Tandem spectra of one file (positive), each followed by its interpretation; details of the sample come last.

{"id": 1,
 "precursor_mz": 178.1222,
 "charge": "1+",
 "peaks": {"109.0631": 71,"119.0496": [238, "C8H7O+ (C3H9N lost)"],"136.0750": [68, "C8H10NO+ (C3H6 lost)"],"171.9842": 95,"176.0474": 74,"178.1219": [999, "precursor"]}}
Assignment: The ion is C11H16NO+. tR 5.0 min.
Ranked candidates for C11H17NO2 [M+H-H2O]+: Deterenol, CC(C)NCC(O)c1ccc(O)cc1: 0.23 | none of these: 0.77

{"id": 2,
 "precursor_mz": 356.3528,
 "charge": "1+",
 "peaks": {"75.0273": 116,"83.0859": [153, "C6H11+"],"95.0866": 87,"99.0627": 90,"137.1379": 95,"149.0753": 111,"149.1038": 90,"156.1367": 85,"190.0377": 98,"225.8247": 100,"237.2087": 103,"313.2935": 151,"321.3160": [211, "C22H41O+ (H2O + NH3 lost)"],"331.3037": 140,"337.3144": 87,"338.3431": [999, "C22H44NO+ (H2O lost)"],"339.3417": 198,"354.3118": 122}}
Assignment: The ion is C22H46NO2+. tR 7.1 min.

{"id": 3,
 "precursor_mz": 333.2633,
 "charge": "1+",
 "peaks": {"81.0663": 57,"95.0855": [93, "C7H11+"],"97.1005": [61, "C7H13+"],"109.1005": [87, "C8H13+"],"113.0950": [89, "C7H13O+"],"127.1116": [55, "C8H15O+"],"135.1151": 82,"137.1315": [55, "C10H17+"],"145.0982": 46,"183.1368": [47, "C11H19O2+"],"187.1313": [77, "C10H19O3+"],"201.1510": 52,"203.1266": [112, "C10H19O4+"],"261.2214": [64, "C18H29O+ (H8O4 lost)"],"279.2327": [999, "C18H31O2+ (3 H2O lost)"],"280.2351": 252,"281.2384": 48,"297.2424": [171, "C18H33O3+ (2 H2O lost)"]}}
Assignment: Likely formula C18H36O5 ([M+H]+, ion C18H37O5+). Class: Fatty Acyls. tR 4.7 min.
Ranked candidates for C18H36O5 [M+H]+: 10,11,12-trihydroxyoctadecanoic acid, CCCCCCC(O)C(O)C(O)CCCCCCCCC(=O)O: 0.09 | 9,11,12-trihydroxyoctadecanoic acid, CCCCCCC(O)C(O)CC(O)CCCCCCCC(=O)O: 0.04 | 9,10,12-trihydroxyoctadecanoic acid, CCCCCCC(O)CC(O)C(O)CCCCCCCC(=O)O: 0.04 | Isophloionolic acid, O=C(O)CCCCCCCC(O)C(O)CCCCCCCCO: 0.03 | none of these: 0.80

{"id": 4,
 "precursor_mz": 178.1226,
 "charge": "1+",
 "peaks": {"119.0481": [142, "C8H7O+ (C3H9N lost)"],"153.9370": 91,"178.1221": [999, "precursor"]}}
Assignment: The ion is C11H16NO+. tR 10.0 min.

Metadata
Mass spectrometer: maXis
Study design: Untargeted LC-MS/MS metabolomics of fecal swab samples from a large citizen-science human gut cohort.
Sample: run type: blank
Title: AmericanGut3K dataset
Tags: Fecal
Repository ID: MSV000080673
